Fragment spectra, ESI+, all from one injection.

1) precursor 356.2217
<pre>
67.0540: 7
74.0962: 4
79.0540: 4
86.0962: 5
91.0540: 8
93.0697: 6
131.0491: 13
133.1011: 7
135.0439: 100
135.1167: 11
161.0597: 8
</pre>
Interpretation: Ion formula C22H30NO3+; adduct and structure open. Observed at 12.2 min.
Annotated peaks: 161.0597: C10H9O2+; 135.1167: C10H15+; 135.0439: C8H7O2+; 133.1011: C10H13+; 131.0491: C9H7O+; 93.0697: C7H9+; 91.0540: C7H7+; 86.0962: C5H12N+; 79.0540: C6H7+; 74.0962: C4H12N+; 67.0540: C5H7+

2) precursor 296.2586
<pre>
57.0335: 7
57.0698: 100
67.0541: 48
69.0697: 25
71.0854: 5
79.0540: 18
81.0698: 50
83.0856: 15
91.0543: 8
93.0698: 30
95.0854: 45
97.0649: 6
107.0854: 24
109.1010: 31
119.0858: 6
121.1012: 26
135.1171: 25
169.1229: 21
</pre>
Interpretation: Ion formula C18H34NO2+; adduct and structure open. Observed at 12.2 min.
Annotated peaks: 169.1229: C10H17O2+; 135.1171: C10H15+; 121.1012: C9H13+; 119.0858: C9H11+; 109.1010: C8H13+; 107.0854: C8H11+; 97.0649: C6H9O+; 95.0854: C7H11+; 93.0698: C7H9+; 91.0543: C7H7+; 83.0856: C6H11+; 81.0698: C6H9+; 79.0540: C6H7+; 71.0854: C5H11+; 69.0697: C5H9+; 67.0541: C5H7+; 57.0698: C4H9+; 57.0335: C3H5O+

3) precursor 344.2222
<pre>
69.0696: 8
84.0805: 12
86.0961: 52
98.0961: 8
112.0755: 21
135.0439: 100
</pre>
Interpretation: [M+H]+, C21H29NO3, O=C(CCCCCCC=Cc1ccc2c(c1)OCO2)N1CCCCC1, Piperolein B [level 2]. Observed at 12.3 min.
Annotated peaks: 135.0439: C8H7O2+; 112.0755: C6H10NO+ (*C(=O)N1CCCCC1); 98.0961: C6H12N+; 86.0961: C5H12N+ (*N1CCCCC1); 84.0805: C5H10N+ tetrahydropyridinium (piperidine type); 69.0696: C5H9+

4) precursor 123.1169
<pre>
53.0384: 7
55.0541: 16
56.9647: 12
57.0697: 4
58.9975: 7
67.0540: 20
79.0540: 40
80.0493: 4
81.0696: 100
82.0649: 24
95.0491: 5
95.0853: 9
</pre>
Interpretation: Ion formula C9H15+; adduct and structure open. Possibly formed in the source. Observed at 12.3 min.
Annotated peaks: 95.0853: C7H11+ (loss of C2H4); 81.0696: C6H9+ (loss of C3H6); 79.0540: C6H7+ (loss of C3H8); 67.0540: C5H7+ (loss of C4H8); 57.0697: C4H9+ (loss of C5H6); 55.0541: C4H7+ (loss of C5H8); 53.0384: C4H5+ (loss of C5H10)

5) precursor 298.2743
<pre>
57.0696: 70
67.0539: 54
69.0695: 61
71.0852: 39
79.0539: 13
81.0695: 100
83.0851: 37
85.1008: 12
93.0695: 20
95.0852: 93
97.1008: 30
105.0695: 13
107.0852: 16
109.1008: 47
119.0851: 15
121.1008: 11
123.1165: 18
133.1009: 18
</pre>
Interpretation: Ion formula C18H36NO2+; adduct and structure open. Observed at 12.6 min.
Annotated peaks: 133.1009: C10H13+; 123.1165: C9H15+; 121.1008: C9H13+; 119.0851: C9H11+; 109.1008: C8H13+; 107.0852: C8H11+; 105.0695: C8H9+; 97.1008: C7H13+; 95.0852: C7H11+; 93.0695: C7H9+; 85.1008: C6H13+; 83.0851: C6H11+; 81.0695: C6H9+; 79.0539: C6H7+; 71.0852: C5H11+; 69.0695: C5H9+; 67.0539: C5H7+; 57.0696: C4H9+

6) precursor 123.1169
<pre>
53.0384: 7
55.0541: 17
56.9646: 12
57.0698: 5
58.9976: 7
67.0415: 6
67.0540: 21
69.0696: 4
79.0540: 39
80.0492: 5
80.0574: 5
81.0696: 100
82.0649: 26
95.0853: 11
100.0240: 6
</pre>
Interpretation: Ion formula C9H15+; adduct and structure open. Observed at 12.6 min.
Annotated peaks: 95.0853: C7H11+ (loss of C2H4); 81.0696: C6H9+ (loss of C3H6); 79.0540: C6H7+ (loss of C3H8); 69.0696: C5H9+ (loss of C4H6); 67.0540: C5H7+ (loss of C4H8); 57.0698: C4H9+ (loss of C5H6); 55.0541: C4H7+ (loss of C5H8); 53.0384: C4H5+ (loss of C5H10)

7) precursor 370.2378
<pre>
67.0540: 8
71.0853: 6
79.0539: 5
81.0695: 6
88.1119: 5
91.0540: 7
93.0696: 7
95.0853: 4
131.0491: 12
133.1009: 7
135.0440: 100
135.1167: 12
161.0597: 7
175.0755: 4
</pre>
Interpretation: Ion formula C23H32NO3+; adduct and structure open. Observed at 12.7 min.
Annotated peaks: 175.0755: C11H11O2+; 161.0597: C10H9O2+; 135.1167: C10H15+; 135.0440: C8H7O2+; 133.1009: C10H13+; 131.0491: C9H7O+; 95.0853: C7H11+; 93.0696: C7H9+; 91.0540: C7H7+; 88.1119: C5H14N+; 81.0695: C6H9+; 79.0539: C6H7+; 71.0853: C5H11+; 67.0540: C5H7+

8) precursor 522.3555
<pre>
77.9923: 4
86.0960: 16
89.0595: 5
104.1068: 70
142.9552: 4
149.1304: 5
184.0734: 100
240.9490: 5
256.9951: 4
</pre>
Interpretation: LPC 18:1, C26H52NO7P, [M+H]+; lysophosphatidylcholine by its class-specific fragments. The chain is known only by its carbons and double bonds. Observed at 12.8 min.
Annotated peaks: 184.0734: C5H15NO4P+; 104.1068: C5H14NO+; 86.0960: C5H12N+

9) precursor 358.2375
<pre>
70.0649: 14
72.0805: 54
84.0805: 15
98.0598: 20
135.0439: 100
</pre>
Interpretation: Likely formula C22H31NO3 ([M+H]+, ion C22H32NO3+). Observed at 12.8 min.
Candidates for C22H31NO3 [M+H]+, with the chance of each: O=C(CCCCCCCCC=Cc1ccc2c(c1)OCO2)N1CCCC1 (in silico) 0.21; none of these 0.79
Annotated peaks: 135.0439: C8H7O2+; 98.0598: C5H8NO+; 84.0805: C5H10N+; 72.0805: C4H10N+; 70.0649: C4H8N+

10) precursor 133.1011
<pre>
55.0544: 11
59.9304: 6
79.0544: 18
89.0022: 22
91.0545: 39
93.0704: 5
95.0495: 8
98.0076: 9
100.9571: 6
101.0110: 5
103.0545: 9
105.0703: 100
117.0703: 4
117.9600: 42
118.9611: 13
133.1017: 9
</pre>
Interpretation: Ion formula C10H13+; adduct and structure open. Observed at 13.1 min.
Annotated peaks: 133.1017: C10H13+ (precursor); 117.0703: C9H9+ (loss of CH4); 105.0703: C8H9+ (loss of C2H4); 103.0545: C8H7+ (loss of C2H6); 93.0704: C7H9+ (loss of C3H4); 91.0545: C7H7+ (loss of C3H6); 79.0544: C6H7+ (loss of C4H6); 55.0544: C4H7+ (loss of C6H6)

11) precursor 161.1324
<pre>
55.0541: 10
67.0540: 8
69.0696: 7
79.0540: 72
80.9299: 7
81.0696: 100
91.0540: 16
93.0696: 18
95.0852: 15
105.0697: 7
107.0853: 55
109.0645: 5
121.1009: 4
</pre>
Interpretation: Ion formula C12H17+; adduct and structure open. Observed at 13.1 min.
Annotated peaks: 121.1009: C9H13+ (loss of C3H4); 107.0853: C8H11+ (loss of C4H6); 105.0697: C8H9+ (loss of C4H8); 95.0852: C7H11+ (loss of C5H6); 93.0696: C7H9+ (loss of C5H8); 91.0540: C7H7+ (loss of C5H10); 81.0696: C6H9+ (loss of C6H8); 79.0540: C6H7+ (loss of C6H10); 69.0696: C5H9+ (loss of C7H8); 67.0540: C5H7+ (loss of C7H10); 55.0541: C4H7+

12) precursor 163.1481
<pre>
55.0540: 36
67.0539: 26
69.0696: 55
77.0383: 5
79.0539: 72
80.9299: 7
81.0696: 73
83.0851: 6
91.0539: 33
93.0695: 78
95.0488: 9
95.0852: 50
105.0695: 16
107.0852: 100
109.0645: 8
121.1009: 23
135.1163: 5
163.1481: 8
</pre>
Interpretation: Ion formula C12H19+; adduct and structure open. Observed at 13.3 min.
Annotated peaks: 163.1481: C12H19+ (precursor); 135.1163: C10H15+ (loss of C2H4); 121.1009: C9H13+ (loss of C3H6); 107.0852: C8H11+ (loss of C4H8); 105.0695: C8H9+ (loss of C4H10); 95.0852: C7H11+ (loss of C5H8); 93.0695: C7H9+ (loss of C5H10); 91.0539: C7H7+ (loss of C5H12); 83.0851: C6H11+ (loss of C6H8); 81.0696: C6H9+ (loss of C6H10); 79.0539: C6H7+ (loss of C6H12); 77.0383: C6H5+ (loss of C6H14); 69.0696: C5H9+ (loss of C7H10); 67.0539: C5H7+ (loss of C7H12); 55.0540: C4H7+

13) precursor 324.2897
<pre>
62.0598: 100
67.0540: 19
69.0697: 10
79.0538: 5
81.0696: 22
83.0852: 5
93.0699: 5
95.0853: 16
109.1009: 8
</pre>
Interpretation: [M+H]+ of NAE 18:2, C20H37NO2. Observed at 13.4 min.
Annotated peaks: 109.1009: C8H13+; 95.0853: C7H11+; 93.0699: C7H9+; 83.0852: C6H11+; 81.0696: C6H9+; 79.0538: C6H7+; 69.0697: C5H9+; 67.0540: C5H7+; 62.0598: C2H8NO+

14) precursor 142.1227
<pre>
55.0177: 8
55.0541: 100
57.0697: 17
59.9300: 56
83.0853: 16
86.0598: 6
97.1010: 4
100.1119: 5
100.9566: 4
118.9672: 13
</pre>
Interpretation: Ion formula C8H16NO+; adduct and structure open. Observed at 13.5 min.
Annotated peaks: 100.1119: C6H14N+ (loss of C2H2O); 97.1010: C7H13+ (loss of CH3NO); 86.0598: C4H8NO+ (loss of C4H8); 83.0853: C6H11+ (loss of C2H5NO); 57.0697: C4H9+ (loss of C4H7NO); 55.0541: C4H7+ (loss of C4H9NO); 55.0177: C3H3O+ (loss of C5H13N)

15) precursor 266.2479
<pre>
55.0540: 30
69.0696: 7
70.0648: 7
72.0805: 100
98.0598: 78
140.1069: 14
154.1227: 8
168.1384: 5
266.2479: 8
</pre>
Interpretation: Ion formula C17H32NO+; adduct and structure open. Observed at 13.5 min.
Annotated peaks: 266.2479: C17H32NO+ (precursor); 168.1384: C10H18NO+ (loss of C7H14); 154.1227: C9H16NO+; 140.1069: C8H14NO+; 98.0598: C5H8NO+; 72.0805: C4H10N+; 70.0648: C4H8N+; 69.0696: C5H9+; 55.0540: C4H7+

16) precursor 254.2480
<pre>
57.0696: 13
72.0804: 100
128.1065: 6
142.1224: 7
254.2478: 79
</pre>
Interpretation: Ion formula C16H32NO+; adduct and structure open. Likely class: Pyrrolidines. Observed at 13.6 min.
Annotated peaks: 254.2478: C16H32NO+ (precursor); 142.1224: C8H16NO+; 128.1065: C7H14NO+; 72.0804: C4H10N+; 57.0696: C4H9+

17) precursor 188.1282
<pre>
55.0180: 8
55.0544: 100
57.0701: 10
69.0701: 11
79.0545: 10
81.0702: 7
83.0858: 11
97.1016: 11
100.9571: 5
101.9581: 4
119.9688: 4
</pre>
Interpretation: Ion formula C9H18NO3+; adduct and structure open. Observed at 13.7 min.
Annotated peaks: 97.1016: C7H13+ (loss of C2H5NO3); 83.0858: C6H11+; 81.0702: C6H9+; 79.0545: C6H7+; 69.0701: C5H9+; 57.0701: C4H9+; 55.0544: C4H7+; 55.0180: C3H3O+

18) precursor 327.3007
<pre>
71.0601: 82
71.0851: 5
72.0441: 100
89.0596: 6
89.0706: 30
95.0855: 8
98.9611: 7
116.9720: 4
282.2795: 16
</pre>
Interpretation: Likely formula C19H38N2O2 ([M+H]+, ion C19H39N2O2+). Observed at 13.8 min.
Candidates for C19H38N2O2 [M+H]+, with the chance of each: CCCCCCCCCCCCCCCC(=O)NCCNC=O (in silico) 0.07; N-(3-amino-3-oxopropyl)hexadecanamide, CCCCCCCCCCCCCCCC(=O)NCCC(N)=O 0.04; none of these 0.89
Annotated peaks: 282.2795: C18H36NO+ (loss of CH3NO); 95.0855: C7H11+; 89.0706: C3H9N2O+; 72.0441: C3H6NO+; 71.0851: C5H11+; 71.0601: C3H7N2+

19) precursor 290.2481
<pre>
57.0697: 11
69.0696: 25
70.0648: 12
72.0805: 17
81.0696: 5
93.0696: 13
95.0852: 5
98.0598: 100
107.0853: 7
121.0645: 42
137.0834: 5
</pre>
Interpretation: Likely formula C19H31NO ([M+H]+, ion C19H32NO+). Observed at 14.2 min.
Candidates for C19H31NO [M+H]+, with the chance of each: CC(C)=CCCC(C)CC=CC(C)=CC(=O)N1CCCC1 (in silico) 0.14; CC(C)=CCCC(C)=CCCC(C)=CCN1CCCC1=O 0.08; none of these 0.78
Annotated peaks: 121.0645: C8H9O+; 107.0853: C8H11+; 98.0598: C5H8NO+; 95.0852: C7H11+; 93.0696: C7H9+; 81.0696: C6H9+; 72.0805: C4H10N+; 70.0648: C4H8N+; 69.0696: C5H9+; 57.0697: C4H9+

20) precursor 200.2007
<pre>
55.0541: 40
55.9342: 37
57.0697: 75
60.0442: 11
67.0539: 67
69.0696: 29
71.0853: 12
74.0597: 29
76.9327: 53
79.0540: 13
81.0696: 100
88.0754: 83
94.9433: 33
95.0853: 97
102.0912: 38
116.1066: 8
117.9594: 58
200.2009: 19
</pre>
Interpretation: Likely formula C12H25NO ([M+H]+, ion C12H26NO+). Observed at 14.3 min.
Candidates for C12H25NO [M+H]+, with the chance of each: Dodecanamide, CCCCCCCCCCCC(N)=O 0.21; none of these 0.79
Annotated peaks: 200.2009: C12H26NO+ (precursor); 116.1066: C6H14NO+ (loss of C6H12); 102.0912: C5H12NO+ (loss of C7H14); 95.0853: C7H11+; 88.0754: C4H10NO+; 81.0696: C6H9+; 79.0540: C6H7+; 74.0597: C3H8NO+; 71.0853: C5H11+; 69.0696: C5H9+; 67.0539: C5H7+; 60.0442: C2H6NO+; 57.0697: C4H9+; 55.0541: C4H7+

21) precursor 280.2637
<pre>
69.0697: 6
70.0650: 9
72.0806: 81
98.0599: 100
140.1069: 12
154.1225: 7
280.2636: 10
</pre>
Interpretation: Ion formula C18H34NO+; adduct and structure open. Likely class: Pyrrolidines. Observed at 14.3 min.
Annotated peaks: 280.2636: C18H34NO+ (precursor); 154.1225: C9H16NO+; 140.1069: C8H14NO+; 98.0599: C5H8NO+; 72.0806: C4H10N+; 70.0650: C4H8N+; 69.0697: C5H9+

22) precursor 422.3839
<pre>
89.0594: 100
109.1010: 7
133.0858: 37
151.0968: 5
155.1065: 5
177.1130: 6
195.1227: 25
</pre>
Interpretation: Likely formula C23H48O5 ([M+NH4]+, ion C23H52NO5+). Observed at 14.4 min.
Candidates for C23H48O5 [M+NH4]+, with the chance of each: 2-[2-[2-(2-pentadecoxyethoxy)ethoxy]ethoxy]ethanol, CCCCCCCCCCCCCCCOCCOCCOCCOCCO 0.52; none of these 0.48
Annotated peaks: 195.1227: C8H19O5+; 155.1065: C9H15O2+; 151.0968: C6H15O4+; 109.1010: C8H13+

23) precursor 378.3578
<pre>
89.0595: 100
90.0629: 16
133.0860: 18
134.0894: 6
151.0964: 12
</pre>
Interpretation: Likely formula C21H44O4 ([M+NH4]+, ion C21H48NO4+). Observed at 14.5 min.
Candidates for C21H44O4 [M+NH4]+, with the chance of each: 2-[2-(2-pentadecoxyethoxy)ethoxy]ethanol, CCCCCCCCCCCCCCCOCCOCCOCCO 0.48; none of these 0.52
Annotated peaks: 151.0964: C6H15O4+

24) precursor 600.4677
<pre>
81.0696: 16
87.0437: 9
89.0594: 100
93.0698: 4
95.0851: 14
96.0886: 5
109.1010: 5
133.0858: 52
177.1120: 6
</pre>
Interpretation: Polidocanol, CCCCCCCCCCCCOCCOCCOCCOCCOCCOCCOCCOCCOCCO or a close isomer (C30H62O10, [M+NH4]+). Observed at 14.8 min.
Candidates for C30H62O10 [M+NH4]+, with the chance of each: Polidocanol, CCCCCCCCCCCCOCCOCCOCCOCCOCCOCCOCCOCCOCCO 0.42; none of these 0.58
Annotated peaks: 177.1120: C8H17O4+; 133.0858: C6H13O3+; 109.1010: C8H13+; 95.0851: C7H11+; 93.0698: C7H9+; 89.0594: C4H9O2+; 87.0437: C4H7O2+; 81.0696: C6H9+

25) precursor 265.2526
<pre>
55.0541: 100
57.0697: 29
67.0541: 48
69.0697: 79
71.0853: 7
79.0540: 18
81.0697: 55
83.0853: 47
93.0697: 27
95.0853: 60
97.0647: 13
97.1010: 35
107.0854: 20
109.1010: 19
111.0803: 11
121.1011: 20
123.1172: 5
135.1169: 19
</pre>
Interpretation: Lipid FA 18:1 (C18H34O2, [M+H-H2O]+), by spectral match. Observed at 14.8 min.
Annotated peaks: 135.1169: C10H15+; 123.1172: C9H15+; 121.1011: C9H13+; 111.0803: C7H11O+; 109.1010: C8H13+; 107.0854: C8H11+; 97.1010: C7H13+; 97.0647: C6H9O+; 95.0853: C7H11+; 93.0697: C7H9+; 83.0853: C6H11+; 81.0697: C6H9+; 79.0540: C6H7+; 71.0853: C5H11+; 69.0697: C5H9+; 67.0541: C5H7+; 57.0697: C4H9+; 55.0541: C4H7+

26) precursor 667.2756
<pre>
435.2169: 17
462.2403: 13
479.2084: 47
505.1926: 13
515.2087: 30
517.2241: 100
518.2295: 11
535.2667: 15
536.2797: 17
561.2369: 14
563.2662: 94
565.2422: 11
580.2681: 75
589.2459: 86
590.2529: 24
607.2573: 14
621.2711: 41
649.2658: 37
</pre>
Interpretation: Likely formula C37H38N4O8 ([M+H]+, ion C37H39N4O8+). Observed at 14.8 min.
Candidates for C37H38N4O8 [M+H]+, with the chance of each: C=CC1=C(C)C2=NC1=CC1=NC(=C(CC)C1=CO)C=C1N=C3C(=C1C)C(=O)OC(O)(C(=O)OC)C3=C1NC(=C2)C(C)C1CCC(=O)OCC 0.17; none of these 0.83
Annotated peaks: 649.2658: C37H37N4O7+ (loss of H2O); 621.2711: C36H37N4O6+ (loss of CH2O2); 580.2681: C36H38NO6+ (loss of CHN3O2); 565.2422: C33H33N4O5+; 561.2369: C35H33N2O5+; 536.2797: C35H38NO4+

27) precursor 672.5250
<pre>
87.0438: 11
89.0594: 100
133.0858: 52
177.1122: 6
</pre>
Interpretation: Likely formula C34H70O11 ([M+NH4]+, ion C34H74NO11+). Observed at 14.9 min.
Candidates for C34H70O11 [M+NH4]+, with the chance of each: CCCCCCCCCCCCCCOCCOCCOCCOCCOCCOCCOCCOCCOCCOCCO 0.28; CCCCCCCCCCCCC(C)OCCOCCOCCOCCOCCOCCOCCOCCOCCOCCO (in silico) 0.05; none of these 0.67
Annotated peaks: 177.1122: C8H17O4+; 133.0858: C6H13O3+; 89.0594: C4H9O2+; 87.0438: C4H7O2+

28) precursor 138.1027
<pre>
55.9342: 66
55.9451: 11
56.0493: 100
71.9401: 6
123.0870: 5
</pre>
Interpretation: Likely formula C7H11N3 ([M+H]+, ion C7H12N3+). Observed at 14.9 min.
Annotated peaks: 56.0493: C3H6N+ (loss of C4H6N2)

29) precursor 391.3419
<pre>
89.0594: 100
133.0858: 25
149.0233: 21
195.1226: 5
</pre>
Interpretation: Likely formula C22H46O5 ([M+H]+, ion C22H47O5+). Observed at 15.2 min.
Candidates for C22H46O5 [M+H]+, with the chance of each: 2-[2-[2-(2-tetradecoxyethoxy)ethoxy]ethoxy]ethanol, CCCCCCCCCCCCCCOCCOCCOCCOCCO 0.48; CCCCCCCCCCC(C)CCOCCOCCOCCOCCO (in silico) 0.03; none of these 0.49
Annotated peaks: 195.1226: C8H19O5+

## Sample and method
Sample origin: Piper
Acquired on: Orbitrap ID-X
Preparation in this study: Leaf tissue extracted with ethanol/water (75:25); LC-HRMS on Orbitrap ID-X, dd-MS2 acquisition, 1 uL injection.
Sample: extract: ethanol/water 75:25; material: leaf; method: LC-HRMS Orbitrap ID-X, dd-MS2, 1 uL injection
Data set: Piper Plants LC-HRMS Screening
Repository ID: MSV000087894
